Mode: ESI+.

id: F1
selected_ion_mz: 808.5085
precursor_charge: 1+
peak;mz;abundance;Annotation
1;184.0740;2;
2;313.2673;2;
3;548.5389;4;C36H70NO2+
4;566.5544;6;
5;575.4995;3;
6;623.5002;100;
7;708.5768;2;
8;728.6064;6;
9;791.5339;2;
10;808.5115;62;C44H75NO10P+ (precursor)
ID: Lipid: PS 38:6 (C44H74NO10P, [M+H]+). Elutes at 5.2 min.

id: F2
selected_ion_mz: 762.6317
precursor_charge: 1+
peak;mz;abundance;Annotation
1;86.0980;3;
2;125.0003;7;C2H6O4P+
3;184.0734;100;C5H15NO4P+
4;185.0762;56;
5;186.0779;31;
6;497.3416;2;
7;498.3450;2;
8;579.5242;1;
9;760.1441;12;
ID: Lipid: PC O-35:0 (C43H88NO7P, [M+H]+). Only the total of carbons and double bonds is known. Elutes at 6.9 min.

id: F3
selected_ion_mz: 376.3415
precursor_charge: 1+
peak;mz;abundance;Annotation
1;57.0728;7;
2;71.0877;8;
3;85.1024;5;C6H13+
4;95.0867;8;C7H11+
5;109.1018;5;C8H13+
6;267.2678;36;C18H35O+
7;285.2782;11;C18H37O2+ (loss of C3H9NO2)
8;341.3036;100;C21H41O3+ (loss of H2O + NH3)
9;359.3135;42;C21H43O4+ (loss of NH3)
10;376.3404;11;C21H46NO4+ (precursor)
ID: The ion is C21H46NO4+. Class: Glycerolipids. Elutes at 3.6 min.

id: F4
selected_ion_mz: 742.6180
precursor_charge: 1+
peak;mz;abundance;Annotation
1;250.2531;3;
2;264.2691;29;C18H34N+
3;278.2836;4;
4;282.2789;3;
5;544.5439;14;C37H70NO+
6;562.5544;44;C37H72NO2+
7;580.5676;6;C37H74NO3+
8;627.5314;3;
9;724.6076;100;C43H82NO7+ (loss of H2O)
10;742.6177;48;C43H84NO8+ (precursor)
ID: Lipid HexCer 37:1;O2 (C43H83NO8, [M+H]+); chains and positions are not fixed. Elutes at 7.1 min.

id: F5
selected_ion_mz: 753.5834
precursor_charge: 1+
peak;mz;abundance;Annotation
1;146.9811;1;
2;530.5300;1;
3;570.5206;18;
4;612.5336;1;
5;694.5109;32;C38H74NNaO6P+ (loss of C3H9N)
6;751.1577;1;
7;753.5845;100;C41H83N2NaO6P+ (precursor)
ID: Lipid SM 36:1;O2 (C41H83N2O6P, [M+Na]+); chains and positions are not fixed. Elutes at 6.7 min.

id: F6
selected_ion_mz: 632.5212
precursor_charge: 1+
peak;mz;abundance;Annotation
1;163.1437;5;
2;261.2208;10;C18H29O+
3;335.2587;55;C21H35O3+
4;337.2736;70;C21H37O3+
5;339.2890;5;C21H39O3+
6;455.3576;5;
7;545.4163;6;
8;597.4850;60;C39H65O4+ (loss of H2O + NH3)
9;615.4967;100;C39H67O5+ (loss of NH3)
10;632.5248;98;C39H70NO5+ (precursor)
ID: [M+NH4]+ of DG 18:2_18:3, C39H66O5 (rule-based lipid annotation). Elutes at 7.0 min.

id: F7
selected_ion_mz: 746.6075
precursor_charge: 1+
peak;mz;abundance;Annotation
1;184.0737;23;C9H12O4+•
2;284.2971;4;
3;548.5392;5;C36H70NO2+
4;549.5441;3;
5;566.5497;73;C36H72NO3+
6;577.5182;6;
7;584.5599;100;C36H74NO4+
8;605.5491;4;
9;711.5936;11;
10;729.6071;8;
ID: Likely formula C42H83NO9 ([M+H]+, ion C42H84NO9+). Elutes at 6.9 min.

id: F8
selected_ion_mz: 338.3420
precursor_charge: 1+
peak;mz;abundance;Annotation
1;57.0729;4;
2;69.0715;6;
3;83.0870;6;
4;97.1022;5;C7H13+
5;121.1007;4;C9H13+
6;135.1162;5;C10H15+
7;149.1325;4;C11H17+
8;303.3036;16;C22H39+ (loss of H2O + NH3)
9;321.3146;26;C22H41O+ (loss of NH3)
10;338.3406;100;C22H44NO+ (precursor)
ID: The ion is C22H44NO+. Class: Fatty Acyls. Elutes at 4.5 min.

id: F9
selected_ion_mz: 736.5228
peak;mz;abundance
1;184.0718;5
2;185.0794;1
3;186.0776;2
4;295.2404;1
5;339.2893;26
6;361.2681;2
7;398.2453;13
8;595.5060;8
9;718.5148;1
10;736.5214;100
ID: Not annotated. Elutes at 6.6 min.

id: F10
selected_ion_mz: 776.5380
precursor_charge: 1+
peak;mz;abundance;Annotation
1;184.0739;7;
2;352.2847;1;
3;371.0993;1;
4;577.5195;4;
5;591.5321;100;C38H71O4+
6;603.5294;2;
7;604.5388;1;
8;718.5312;36;
9;776.5400;71;C41H79NO10P+ (precursor)
ID: phosphatidylserine; PS 35:1; C41H78NO10P; [M+H]+. Elutes at 6.0 min.

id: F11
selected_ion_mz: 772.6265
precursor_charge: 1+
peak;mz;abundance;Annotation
1;184.0731;11;C9H12O4+•
2;574.5565;5;C38H72NO2+
3;592.5640;74;C38H74NO3+
4;603.5328;6;
5;610.5755;100;C38H76NO4+
6;629.5404;6;C37H73O7+
7;630.5440;3;
8;631.5489;15;C37H75O7+
9;737.6096;4;
10;754.6154;4;
ID: Likely formula C44H85NO9 ([M+H]+, ion C44H86NO9+). Class: Sphingolipids. Elutes at 7.1 min.

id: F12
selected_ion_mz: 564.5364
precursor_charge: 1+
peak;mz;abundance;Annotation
1;236.2424;3;
2;252.2687;13;C17H34N+
3;264.2674;55;C18H34N+
4;282.2808;12;C18H36NO+
5;534.5099;5;
6;534.5281;9;C35H68NO2+ (loss of CH2O)
7;546.4937;1;
8;546.5236;31;C36H68NO2+ (loss of H2O)
9;547.3303;2;
10;564.5305;100;C36H70NO3+ (precursor)
ID: Tentative: Cer 18:1;O2/18:1 (C36H69NO3, [M+H]+). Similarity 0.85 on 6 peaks. Elutes at 6.7 min.

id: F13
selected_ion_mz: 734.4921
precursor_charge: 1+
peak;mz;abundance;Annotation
1;135.1234;1;
2;184.0743;12;
3;313.2735;1;
4;324.2549;1;
5;549.4858;100;C35H65O4+
6;575.4936;1;
7;593.5083;3;
8;609.2574;2;
9;734.4966;45;C38H73NO10P+ (precursor)
ID: [M+H]+ of PS 32:1, C38H72NO10P (rule-based lipid annotation). Only the total of carbons and double bonds is known. Elutes at 5.2 min.

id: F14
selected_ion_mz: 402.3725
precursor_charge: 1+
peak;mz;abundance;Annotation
1;133.1025;4;C10H13+
2;145.1019;3;
3;159.1158;11;
4;187.1481;5;C14H19+
5;199.1498;4;C15H19+
6;227.1769;7;
7;241.1984;5;
8;255.2116;5;
9;367.3339;100;C27H43+ (loss of H2O + NH3)
10;385.3458;38;C27H45O+ (loss of NH3)
ID: The ion is C27H48NO+. Class: Steroids and steroid derivatives. Elutes at 5.7 min.

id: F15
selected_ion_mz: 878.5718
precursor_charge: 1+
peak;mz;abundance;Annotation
1;601.5168;100;C39H69O4+
2;861.5460;14;C45H82O13P+ (loss of NH3)
3;878.5706;15;C45H85NO13P+ (precursor)
ID: Likely formula C45H81O13P ([M+NH4]+, ion C45H85NO13P+). Class: Glycerophospholipids. Elutes at 5.4 min.

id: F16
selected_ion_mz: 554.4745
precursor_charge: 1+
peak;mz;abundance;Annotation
1;255.1956;2;
2;257.2107;25;C15H29O3+
3;263.2374;3;
4;283.2266;36;C17H31O3+
5;311.2585;38;C19H35O3+
6;337.2734;27;C21H37O3+
7;339.2891;2;
8;519.4386;100;C33H59O4+ (loss of H2O + NH3)
9;537.4479;8;
10;554.4758;40;C33H64NO5+ (precursor)
ID: diacylglycerol; DG 30:2; C33H60O5; [M+NH4]+. Elutes at 6.5 min.

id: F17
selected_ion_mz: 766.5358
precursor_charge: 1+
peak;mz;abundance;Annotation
1;203.1795;1;
2;330.2786;1;
3;339.2893;12;C21H39O3+
4;625.5145;100;
5;766.5339;54;C43H77NO8P+ (precursor)
ID: The ion is C43H77NO8P+. Class: Glycerophospholipids. Elutes at 6.6 min.

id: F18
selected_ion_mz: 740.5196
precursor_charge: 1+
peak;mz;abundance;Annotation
1;313.2731;11;C19H37O3+
2;330.2775;1;
3;599.5003;100;
4;740.5182;59;C41H75NO8P+ (precursor)
ID: The ion is C41H75NO8P+. Class: Glycerophospholipids. Elutes at 6.5 min.

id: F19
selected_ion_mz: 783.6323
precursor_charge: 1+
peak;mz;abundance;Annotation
1;146.9820;10;
2;184.0732;100;C5H15NO4P+
3;578.5202;17;
4;599.4927;6;C34H68N2O4P+
5;600.5021;48;
6;723.4904;6;
7;724.4916;66;
8;765.6193;4;
9;781.0640;3;
ID: Likely formula C45H87N2O6P ([M+H]+, ion C45H88N2O6P+). Elutes at 6.9 min.

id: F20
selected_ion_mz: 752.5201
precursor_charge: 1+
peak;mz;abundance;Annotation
1;325.2718;9;C20H37O3+
2;469.2805;2;
3;478.3165;2;
4;479.3239;2;
5;569.5026;3;
6;580.5358;20;
7;611.4991;99;
8;671.2324;2;
9;693.5025;5;
10;752.5223;100;C42H75NO8P+ (precursor)
ID: PE 37:5, C42H74NO8P, [M+H]+; phosphatidylethanolamine by its class-specific fragments. Sum composition; the individual chains are not resolved. Elutes at 6.3 min.

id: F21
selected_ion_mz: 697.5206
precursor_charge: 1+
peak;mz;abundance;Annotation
1;146.9830;4;C2H5NaO4P+
2;184.0729;3;
3;514.4548;25;
4;582.4521;2;
5;608.4519;2;
6;637.4686;2;C34H67N2NaO5P+ (loss of C3H8O)
7;638.4515;55;C34H66NNaO6P+ (loss of C3H9N)
8;680.4686;3;
9;695.2577;3;
10;697.5249;100;C37H75N2NaO6P+ (precursor)
ID: Lipid SM 32:1;O2 (C37H75N2O6P, [M+Na]+); chains and positions are not fixed. Elutes at 5.3 min.

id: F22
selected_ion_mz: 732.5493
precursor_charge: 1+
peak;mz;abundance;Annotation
1;184.0743;12;C5H15NO4P+
2;313.2776;1;
3;339.2896;2;
4;591.5330;100;C38H71O4+
5;732.5544;79;C40H79NO8P+ (precursor)
ID: The ion is C40H79NO8P+. Class: Glycerophospholipids. Elutes at 7.2 min.

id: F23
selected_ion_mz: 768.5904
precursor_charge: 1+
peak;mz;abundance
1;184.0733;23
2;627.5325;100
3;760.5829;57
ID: Lipid HexCer 36:0;O3 (C42H83NO9, [M+Na]+); chains and positions are not fixed. Another ion of the same compound would help confirm this. Elutes at 6.9 min.

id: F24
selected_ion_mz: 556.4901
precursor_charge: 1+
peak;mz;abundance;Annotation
1;135.1181;2;
2;257.2104;7;C15H29O3+
3;283.2275;11;C17H31O3+
4;285.2424;33;C17H33O3+
5;311.2574;34;C19H35O3+
6;313.2722;11;C19H37O3+
7;339.2901;10;C21H39O3+
8;521.4541;100;C33H61O4+ (loss of H2O + NH3)
9;539.4633;9;
10;556.4949;20;C33H66NO5+ (precursor)
ID: Lipid: DG 30:1 (C33H62O5, [M+NH4]+). Elutes at 7.0 min.

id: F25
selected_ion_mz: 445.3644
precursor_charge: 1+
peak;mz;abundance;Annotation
1;139.0754;13;C8H11O2+
2;151.0788;3;
3;193.0845;4;
4;289.2887;11;C21H37+
5;307.2991;13;C21H39O+
6;399.3614;4;C28H47O+ (loss of CH2O2)
7;417.3806;4;
8;427.3549;10;C29H47O2+ (loss of H2O)
9;428.3692;4;
10;445.3667;100;C29H49O3+ (precursor)
ID: The ion is C29H49O3+. Elutes at 5.7 min.
Candidates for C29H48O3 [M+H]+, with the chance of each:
  CC(=CCC1=C(C)C(=O)C2(C)OC2(C)C1=O)CCCC(C)CCCC(C)CCCC(C)C 0.07
  Cc1c(C)c2c(c(C=O)c1O)CCC(C)(CCCC(C)CCCC(C)CCCC(C)C)O2 0.04
  not listed 0.89

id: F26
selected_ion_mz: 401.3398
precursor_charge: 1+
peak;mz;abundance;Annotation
1;95.0864;2;C7H11+
2;147.1163;2;
3;157.1001;2;
4;175.1105;5;
5;177.1266;2;
6;289.0670;8;
7;317.2847;2;C22H37O+ (loss of C5H8O)
8;365.3189;3;C27H41+ (loss of 2 H2O)
9;383.3293;40;C27H43O+ (loss of H2O)
10;401.3411;100;C27H45O2+ (precursor)
ID: Likely formula C27H44O2 ([M+H]+, ion C27H45O2+). Class: Steroids and steroid derivatives. Elutes at 3.6 min.
Candidates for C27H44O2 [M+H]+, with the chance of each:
  7-Oxocholesterol, CC(C)CCCC(C)C1CCC2C3C(=O)C=C4CC(O)CCC4(C)C3CCC12C 0.27
  5.alpha.Cholest-7-ene-3.beta.ol-6-one, CC(C)CCCC(C)C1CCC2C3=CC(=O)C4CC(O)CCC4(C)C3CCC21C 0.10
  alfacalcidol, C=C1C(=CC=C2CCCC3(C)C2CCC3C(C)CCCC(C)C)CC(O)CC1O 0.07
  7-Dehydrocholesterol 5,6-oxide, CC(C)CCCC(C)C1CCC2C3=CC4OC45CC(O)CCC5(C)C3CCC21C 0.06
  CC(C)CCCC(C)C1CCC2C3C(C=O)=C4CC(O)CCC4(C)C3CCC12C 0.04
  not listed 0.46

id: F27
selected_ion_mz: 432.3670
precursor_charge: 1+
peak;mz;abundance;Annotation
1;75.0461;1;
2;131.0702;4;
3;267.2681;1;
4;285.2779;1;
5;341.3041;100;C21H41O3+ (loss of C3H9NO2)
6;397.3303;4;
7;415.3406;21;C24H47O5+ (loss of NH3)
8;432.3684;11;C24H50NO5+ (precursor)
ID: Likely formula C24H46O5 ([M+NH4]+, ion C24H50NO5+). Elutes at 4.4 min.

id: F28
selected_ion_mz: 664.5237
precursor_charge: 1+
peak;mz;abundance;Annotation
1;124.9993;1;
2;184.0737;37;C5H15NO4P+
3;285.2461;1;
4;365.2320;1;
5;467.4252;1;
6;467.4490;1;
7;539.2471;1;
8;549.4875;18;C35H65O4+
9;647.5599;1;
10;664.5241;100;C36H75NO7P+ (precursor)
ID: ether phosphatidylcholine; PC O-28:0; C36H74NO7P; [M+H]+. Elutes at 6.0 min.

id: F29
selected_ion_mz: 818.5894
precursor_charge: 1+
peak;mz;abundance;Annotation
1;184.0734;14;
2;352.2833;1;
3;633.5775;100;
4;677.5468;11;C38H78O7P+
5;760.5798;93;
6;818.5886;41;C44H85NO10P+ (precursor)
ID: phosphatidylserine; PS 38:1; C44H84NO10P; [M+H]+. Elutes at 7.0 min.

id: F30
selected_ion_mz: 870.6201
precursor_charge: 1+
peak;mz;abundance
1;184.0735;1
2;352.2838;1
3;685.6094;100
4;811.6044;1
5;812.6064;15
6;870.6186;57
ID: Lipid: PS 42:3 (C48H88NO10P, [M+H]+). Elutes at 7.1 min.

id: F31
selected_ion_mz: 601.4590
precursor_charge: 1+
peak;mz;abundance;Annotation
1;132.0473;1;
2;149.0738;6;C5H13N2OS+
3;261.1254;2;
4;323.3286;2;
5;340.3604;1;
6;352.3582;2;
7;394.3670;22;C25H48NO2+
8;471.3960;100;
9;583.4479;51;C33H63N2O4S+ (loss of H2O)
10;601.4584;26;C33H65N2O5S+ (precursor)
ID: Likely formula C33H64N2O5S ([M+H]+, ion C33H65N2O5S+). Class: Fatty Acyls. Elutes at 5.9 min.
Candidates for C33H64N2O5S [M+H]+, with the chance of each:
  CCCCCCCCCCCCCCCCCCCCCC(=O)SCCNC(=O)CCNC(=O)C(O)C(C)(C)CO (in silico) 0.19
  not listed 0.81

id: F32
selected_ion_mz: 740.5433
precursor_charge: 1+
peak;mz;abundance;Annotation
1;184.0721;4;
2;441.2819;2;
3;551.5027;100;C35H67O4+
4;599.4871;5;C35H67O7+
5;705.5759;3;
6;723.4402;2;
7;723.5159;8;C38H76O10P+ (loss of NH3)
ID: Fragments are those of a phosphatidylglycerol (or its isomer BMP). Mass fits PG 32:0, C38H75O10P, as [M+NH4]+. Elutes at 5.8 min.

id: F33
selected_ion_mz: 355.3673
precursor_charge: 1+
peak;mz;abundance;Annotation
1;57.0727;4;
2;69.0721;6;
3;83.0868;7;C6H11+
4;97.1023;7;C7H13+
5;121.1020;5;C9H13+
6;135.1171;7;C10H15+
7;149.1328;6;C11H17+
8;303.3051;22;
9;321.3160;39;
10;338.3414;100;C22H44NO+ (loss of NH3)
ID: Ion formula probably C22H47N2O+. Elutes at 4.6 min.

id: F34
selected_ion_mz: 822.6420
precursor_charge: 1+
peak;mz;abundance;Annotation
1;184.0737;10;
2;262.2521;6;C18H32N+
3;264.2672;10;C18H34N+
4;339.2890;11;C21H39O3+
5;480.3063;8;
6;624.5688;32;
7;642.5795;39;
8;651.5420;10;C36H75O9+
9;764.5975;13;
10;804.6317;100;C48H86NO8+ (loss of H2O)
ID: Lipid HexCer 42:4;O3 (C48H87NO9, [M+H]+); chains and positions are not fixed. Elutes at 7.0 min.

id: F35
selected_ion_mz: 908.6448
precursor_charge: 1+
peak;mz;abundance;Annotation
1;264.2697;7;C18H34N+
2;605.5559;4;
3;618.6345;4;
4;630.6121;21;
5;648.6272;28;C42H82NO3+
6;666.6288;3;
7;714.5330;4;
8;810.6781;100;C48H92NO8+ (loss of H2O4S)
9;828.6923;31;C48H94NO9+ (loss of SO3)
10;890.6541;4;
ID: Likely formula C48H93NO12S ([M+H]+, ion C48H94NO12S+). Class: Sphingolipids. Elutes at 7.2 min.

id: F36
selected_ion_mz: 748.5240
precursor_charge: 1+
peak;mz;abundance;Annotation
1;184.0733;5;C5H15NO4P+
2;359.2583;5;C23H35O3+
3;361.2730;29;C23H37O3+
4;388.2603;18;C20H39NO4P+
5;390.2771;3;
6;484.2807;3;C25H43NO6P+
7;605.5420;2;
8;607.5048;16;
9;730.5132;1;C43H73NO6P+ (loss of H2O)
10;748.5247;100;C43H75NO7P+ (precursor)
ID: The ion is C43H75NO7P+. Class: Glycerophospholipids. Elutes at 6.5 min.

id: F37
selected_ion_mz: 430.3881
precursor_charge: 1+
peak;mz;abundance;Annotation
1;98.0970;1;C6H12N+
2;116.1071;1;C6H14NO+
3;156.1382;4;C9H18NO+
4;174.1485;11;C9H20NO2+
5;297.2787;15;C19H37O2+
6;311.2932;1;C20H39O2+
7;395.3389;1;
8;412.3774;1;C25H50NO3+ (loss of H2O)
9;413.3561;1;
10;430.3872;100;C25H52NO4+ (precursor)
ID: The ion is C25H52NO4+. Elutes at 4.3 min.

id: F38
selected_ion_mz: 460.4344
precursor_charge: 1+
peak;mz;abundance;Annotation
1;57.0735;1;
2;71.0879;2;
3;85.1030;2;
4;95.0867;2;
5;333.3504;5;C24H45+
6;351.3619;14;C24H47O+
7;369.3728;4;
8;425.3981;100;C27H53O3+ (loss of H2O + NH3)
9;443.4085;54;C27H55O4+ (loss of NH3)
10;460.4340;14;C27H58NO4+ (precursor)
ID: Likely formula C27H54O4 ([M+NH4]+, ion C27H58NO4+). Class: Glycerolipids. Elutes at 6.4 min.

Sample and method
Species: Mus musculus
Run details: time: 36 weeks of age; method: QTOF positive mode; material: sciatic nerve; treatment: control diet; strain: BKS (C57BLKS/J); genotype: wild type
Dataset: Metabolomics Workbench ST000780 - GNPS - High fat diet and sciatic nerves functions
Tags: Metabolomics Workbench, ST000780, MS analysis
